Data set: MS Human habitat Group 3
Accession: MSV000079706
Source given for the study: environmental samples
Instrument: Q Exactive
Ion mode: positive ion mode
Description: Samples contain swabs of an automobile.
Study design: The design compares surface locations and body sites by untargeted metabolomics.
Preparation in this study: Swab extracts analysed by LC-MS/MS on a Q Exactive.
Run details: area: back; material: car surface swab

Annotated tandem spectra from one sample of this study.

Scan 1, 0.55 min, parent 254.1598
81.0712	118
85.0295	116 <C4H5O2+>
87.0446	673 <C4H7O2+>
89.0603	217 <C4H9O2+>
93.0709	92 <C7H9+>
95.0503	120
97.0296	103
98.0611	111
99.0454	173
102.0554	215
103.0393	378 <C4H7O3+>
106.0502	215
107.0715	103
107.0868	103
113.9641	198
149.0232	293
151.0769	102
163.0965	714 <C7H15O4+>
165.0911	92 <C10H13O2+>
175.0987	148
177.0567	115
190.0520	119
191.0247	114
191.0939	314
195.0140	115
195.1125	284
196.0991	117
208.0992	109
209.1021	1000 <C8H17O6+>
219.0680	136
230.9975	97
233.0125	107
237.0231	90
237.0775	143
238.1106	90
254.1619	158 <C10H24NO6+ precursor>
Assignment: Ion formula C10H24NO6+; adduct and structure open. Estimated probability 0.94.

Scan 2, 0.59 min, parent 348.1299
85.0293	26 <C4H5O2+>
86.0978	74
99.0451	25 <C5H7O2+>
167.0713	47 <C9H11O3+>
171.0672	69 <C9H7N4+>
173.1298	59
176.0842	98 <C11H12O2+•>
188.0848	119
203.0926	158
214.0638	111
216.0883	609 <C10H10N5O+>
217.0940	78
231.0879	45 <C11H11N4O2+>
259.0865	86 <C15H9N5+•>
277.0974	76 <C15H11N5O+•>
303.0228	26
303.1084	467 <C14H15N4O4+>
304.1169	93 <C14H16N4O4+•>
348.1295	1000 <C15H18N5O5+ precursor>
Assignment: Kinetin Riboside, OCC1OC(n2cnc3c(NCc4ccco4)ncnc32)C(O)C1O or a close isomer (C15H17N5O5, [M+H]+). Estimated probability 0.91.
Ranked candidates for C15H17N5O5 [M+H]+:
- Kinetin Riboside, OCC1OC(n2cnc3c(NCc4ccco4)ncnc32)C(O)C1O 48%
- CC#Cc1nc(N)c2c(C(N)=O)cn(C3OC(CO)C(O)C3O)c2n1 6%
- not listed 46%

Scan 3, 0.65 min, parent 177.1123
81.0705	81 <C6H9+>
89.0602	54 <C4H9O2+>
91.0545	50 <C7H7+>
95.0860	86 <C7H11+>
97.0652	1000 <C6H9O+>
98.0686	80
103.0393	47 <C4H7O3+>
116.1073	58
119.0494	156
123.0806	103 <C8H11O+>
128.9510	62
141.0910	774 <C8H13O2+>
142.0943	85
146.9611	66
147.0440	44
Assignment: Likely formula C8H16O4 ([M+H]+, ion C8H17O4+). Estimated probability 0.96.
Ranked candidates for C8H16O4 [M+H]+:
- CC(O)C1(O)CCC(O)OC1C (in silico) 18%
- 2,3-Dihydropyrenophorolic acid, CC(O)CCC(O)CCC(=O)O 4%
- not listed 78%

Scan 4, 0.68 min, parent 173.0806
81.0705	418 <C6H9+>
83.0497	243 <C5H7O+>
83.0861	149 <C6H11+>
85.0291	159 <C4H5O2+>
85.0654	296 <C5H9O+>
87.0446	1000 <C4H7O2+>
90.9036	175
93.0704	226 <C7H9+>
95.0495	240 <C6H7O+>
95.0860	211 <C7H11+>
97.0654	417 <C6H9O+>
98.0969	224
99.0444	393 <C5H7O2+>
99.0809	839 <C6H11O+>
100.0770	305
100.1125	358
109.0651	609 <C7H9O+>
111.0446	216 <C6H7O2+>
111.0808	314 <C7H11O+>
113.0601	468 <C6H9O2+>
114.0916	474
115.0757	258 <C6H11O2+>
127.0755	646 <C7H11O2+>
128.1072	426
128.1449	177
131.9300	190
137.0600	538 <C8H9O2+>
139.0752	164
148.9771	182
149.9406	522
151.9377	240
155.0701	440 <C8H11O3+>
155.1068	259
156.1038	269
156.1404	197
173.0800	392 <C8H13O4+ precursor>
Assignment: Ion formula C8H13O4+; adduct and structure open. Estimated probability 1.00.

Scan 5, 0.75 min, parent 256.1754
89.0602	1000 <C4H9O2+ (piece *CCOCCO)>
90.0635	53
133.0860	697
134.0893	59
151.0965	67 <C6H15O4+ (piece *OCCOCCOCCO)>
177.1120	107
195.1228	49 <C8H19O5+ (piece *OCCOCCOCCOCCO)>
239.1487	775 <C10H23O6+>
240.1522	106
Assignment: C10H22O6, seen as [M+NH4]+; assigned to pentaethylene glycol, OCCOCCOCCOCCOCCO. Class: Organooxygen compounds. Estimated probability 0.91.
Ranked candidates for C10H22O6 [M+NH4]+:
- pentaethylene glycol, OCCOCCOCCOCCOCCO 91%
- not listed 9%

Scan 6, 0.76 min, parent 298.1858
87.0446	302 <C4H7O2+>
89.0602	404 <C4H9O2+>
103.0394	647 <C4H7O3+>
103.0756	45 <C5H11O2+>
121.0861	225 <C5H13O3+>
131.0704	283 <C6H11O3+>
133.0860	489
147.0652	126 <C6H11O4+>
151.0963	52 <C6H15O4+>
207.1226	505 <C9H19O5+>
219.1226	41 <C10H19O5+>
235.1174	317 <C10H19O6+>
236.1214	45
253.1033	46
253.1280	1000 <C10H21O7+>
254.0477	49
254.1313	132
298.1870	112 <C12H28NO7+ precursor>
Assignment: Likely formula C12H24O7 ([M+NH4]+, ion C12H28NO7+). Estimated probability 0.97.
Ranked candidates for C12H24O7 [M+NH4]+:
- CCOC(=O)COCCOCCOCCOCCO 48%
- not listed 52%

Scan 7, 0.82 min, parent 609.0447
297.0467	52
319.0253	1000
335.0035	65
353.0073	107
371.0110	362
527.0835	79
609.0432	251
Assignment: No annotation.

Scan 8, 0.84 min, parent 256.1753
89.0602	1000 <C4H9O2+ (piece *CCOCCO)>
90.0634	50
133.0860	671
134.0893	54
151.0966	66 <C6H15O4+ (piece *OCCOCCOCCO)>
177.1121	110
195.1226	44 <C8H19O5+ (piece *OCCOCCOCCOCCO)>
239.1487	771 <C10H23O6+>
240.1522	110
Assignment: C10H22O6, seen as [M+NH4]+; assigned to pentaethylene glycol, OCCOCCOCCOCCOCCO. Class: Organooxygen compounds. Estimated probability 0.91.
Ranked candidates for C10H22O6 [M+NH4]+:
- pentaethylene glycol, OCCOCCOCCOCCOCCO 91%
- not listed 9%

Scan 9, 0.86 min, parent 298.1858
87.0446	406 <C4H7O2+>
89.0602	486 <C4H9O2+>
99.0454	42
103.0394	639 <C4H7O3+>
103.0769	48
107.0716	50
121.0861	217 <C5H13O3+>
131.0704	263 <C6H11O3+>
133.0860	561
147.0652	109 <C6H11O4+>
151.0965	75 <C6H15O4+>
177.1143	51
207.1228	413 <C9H19O5+>
208.1291	51
219.1263	41
235.1176	357 <C10H19O6+>
239.1492	74 <C10H23O6+>
253.1033	45
253.1281	1000 <C10H21O7+>
254.1312	145
283.1791	73
298.1885	102 <C12H28NO7+ precursor>
Assignment: Likely formula C12H24O7 ([M+NH4]+, ion C12H28NO7+). Class: Carboxylic acids and derivatives. Estimated probability 0.97.
Ranked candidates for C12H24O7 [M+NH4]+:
- CCOC(=O)COCCOCCOCCOCCO 48%
- not listed 52%

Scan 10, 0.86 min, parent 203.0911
81.0704	124 <C6H9+>
83.0497	294 <C5H7O+>
86.0606	342
87.0445	109 <C4H7O2+>
95.0862	71 <C7H11+>
97.0651	74 <C6H9O+>
98.0604	62
99.0444	255 <C5H7O2+>
99.0810	59 <C6H11O+>
101.0601	731 <C5H9O2+>
104.0710	74
109.0650	144 <C7H9O+>
111.0443	1000 <C6H7O2+>
112.0490	55
121.0650	62 <C8H9O+>
123.0805	120 <C8H11O+>
125.0596	119 <C7H9O2+>
127.0754	99 <C7H11O2+>
129.0547	680 <C6H9O3+>
132.1036	63
139.0753	107 <C8H11O2+>
141.0909	230 <C8H13O2+>
144.1020	91
147.0651	213 <C6H11O4+>
156.1383	57
159.0332	54
167.0699	72 <C9H11O3+>
168.1014	79
169.0857	210
184.0966	93
184.1331	198
185.0118	107
185.0832	81
186.1122	170
187.0966	102
203.0909	513 <C9H15O5+ precursor>
Assignment: Ion formula C9H15O5+; adduct and structure open. Estimated probability 0.98.

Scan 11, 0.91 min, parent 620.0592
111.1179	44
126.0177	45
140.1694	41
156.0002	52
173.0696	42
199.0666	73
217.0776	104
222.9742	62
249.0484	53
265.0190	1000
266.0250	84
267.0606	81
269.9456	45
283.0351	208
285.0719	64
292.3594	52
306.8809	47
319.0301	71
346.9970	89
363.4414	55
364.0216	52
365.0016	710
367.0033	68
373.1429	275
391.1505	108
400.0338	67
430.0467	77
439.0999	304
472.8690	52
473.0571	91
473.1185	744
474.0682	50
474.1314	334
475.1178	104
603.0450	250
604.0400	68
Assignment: No annotation.

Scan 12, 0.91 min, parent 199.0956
81.0705	70 <C6H9+>
83.0497	59 <C5H7O+>
86.0606	80
93.0704	160 <C7H9+>
95.0496	580 <C6H7O+>
97.0289	74 <C5H5O2+>
97.0653	126 <C6H9O+>
99.0445	270 <C5H7O2+>
99.0810	81 <C6H11O+>
100.0770	73
107.0859	88 <C8H11+>
109.0651	146 <C7H9O+>
111.0456	64
111.0806	120 <C7H11O+>
121.0651	107 <C8H9O+>
123.0443	399 <C7H7O2+>
123.0805	64 <C8H11O+>
125.0598	60 <C7H9O2+>
128.9524	56
135.0806	194
136.0772	96
137.0601	91 <C8H9O2+>
139.0754	329 <C8H11O2+>
140.0468	1000 <C7H8O3+•>
141.0538	83
153.0910	159 <C9H13O2+>
154.0879	75
155.0702	343 <C8H11O3+>
163.0754	162 <C10H11O2+>
164.0726	159
169.0491	55 <C8H9O4+>
181.0523	63
181.0883	205
182.0838	54
183.1017	56
199.0951	119 <C10H15O4+ precursor>
Assignment: Likely formula C10H14O4 ([M+H]+, ion C10H15O4+). Estimated probability 0.93.

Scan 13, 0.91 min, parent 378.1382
85.0297	105
89.0610	146
95.0504	94
109.1024	93
123.0444	181 <C7H7O2+>
123.9659	41
133.0870	46
140.0469	603 <C7H8O3+•>
141.0517	46
155.0701	758 <C8H11O3+>
156.0745	70
181.0520	117 <C12H7NO+•>
199.0600	1000 <C9H11O5+>
200.0663	156
251.0793	285 <C12H13NO5+•>
269.0946	210
274.0980	42
283.1748	232
291.0418	136
292.1101	95
356.0672	211
357.0739	47
373.0149	92
Assignment: Ion formula C15H24NO10+; adduct and structure open. Class: Tannins. Estimated probability 1.00.

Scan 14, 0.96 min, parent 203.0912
81.0705	50 <C6H9+>
83.0497	309 <C5H7O+>
86.0606	69
99.0445	50 <C5H7O2+>
101.0601	809 <C5H9O2+>
102.0635	45
109.0651	57 <C7H9O+>
111.0444	1000 <C6H7O2+>
112.0476	72
123.0806	81 <C8H11O+>
125.0598	52 <C7H9O2+>
129.0547	727 <C6H9O3+>
130.0580	60
132.1021	45
139.0753	57 <C8H11O2+>
141.0910	112 <C8H13O2+>
146.0600	96
147.0652	231 <C6H11O4+>
157.0859	68 <C8H13O3+>
159.0328	53
169.0858	89
184.1330	85
185.0123	85
186.1122	52
187.0968	45
188.0706	152
203.0912	598 <C9H15O5+ precursor>
Assignment: Ion formula C9H15O5+; adduct and structure open. Estimated probability 0.98.

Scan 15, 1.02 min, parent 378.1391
85.0291	116 <C4H5O2+>
89.0610	51
95.0497	59 <C6H7O+>
97.0300	44
123.0442	140 <C7H7O2+>
140.0468	490 <C7H8O3+•>
155.0703	657 <C8H11O3+>
156.0759	81
180.0887	40
181.0495	106 <C9H9O4+>
199.0601	1000 <C9H11O5+>
200.0637	126
251.0834	56
269.0947	41
283.1738	77
356.0755	57
Assignment: Glucosyringic acid, COc1cc(C(=O)O)cc(OC)c1OC1OC(CO)C(O)C(O)C1O or a close isomer (C15H20O10, [M+NH4]+). Class: Tannins. Estimated probability 0.93.
Ranked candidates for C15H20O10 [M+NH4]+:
- Glucosyringic acid, COc1cc(C(=O)O)cc(OC)c1OC1OC(CO)C(O)C(O)C1O 40%
- Benzoic acid + 1O, 2MeO, O-Hex, COc1cc(C(=O)OC2OC(CO)C(O)C(O)C2O)cc(OC)c1O 12%
- not listed 48%

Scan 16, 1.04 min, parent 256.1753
89.0602	1000 <C4H9O2+ (piece *CCOCCO)>
90.0635	56
133.0860	711
134.0892	59
151.0965	66 <C6H15O4+ (piece *OCCOCCOCCO)>
177.1120	105
195.1227	48 <C8H19O5+ (piece *OCCOCCOCCOCCO)>
239.1487	794 <C10H23O6+>
240.1521	126
Assignment: C10H22O6, seen as [M+NH4]+; assigned to pentaethylene glycol, OCCOCCOCCOCCOCCO. Estimated probability 0.91.
Ranked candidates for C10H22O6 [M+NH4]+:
- pentaethylene glycol, OCCOCCOCCOCCOCCO 91%
- not listed 9%

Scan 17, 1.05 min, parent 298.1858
87.0446	397 <C4H7O2+>
89.0602	598 <C4H9O2+>
99.0454	65
103.0394	651 <C4H7O3+>
103.0767	64
114.0916	101
121.0861	259 <C5H13O3+>
131.0704	251 <C6H11O3+>
133.0860	644
147.0651	120 <C6H11O4+>
151.0983	59
177.1148	81
207.1226	447 <C9H19O5+>
208.1293	63
235.1175	293 <C10H19O6+>
236.1250	53
239.1490	151 <C10H23O6+>
253.1030	52
253.1279	1000 <C10H21O7+>
254.1318	129
283.1789	68
298.1875	114 <C12H28NO7+ precursor>
Assignment: Likely formula C12H24O7 ([M+NH4]+, ion C12H28NO7+). Estimated probability 0.96.
Ranked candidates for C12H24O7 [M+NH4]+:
- CCOC(=O)COCCOCCOCCOCCO 48%
- not listed 52%

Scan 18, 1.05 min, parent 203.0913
83.0497	314 <C5H7O+>
101.0601	800 <C5H9O2+>
102.0633	59
111.0444	1000 <C6H7O2+>
112.0478	78
123.0806	72 <C8H11O+>
129.0548	750 <C6H9O3+>
130.0580	59
139.0755	56 <C8H11O2+>
144.0808	52
146.0600	319
147.0652	232 <C6H11O4+>
157.0857	58 <C8H13O3+>
188.0706	496
203.0913	667 <C9H15O5+ precursor>
Assignment: Best ion formula, uncertain: C9H15O5+. Estimated probability 0.62.
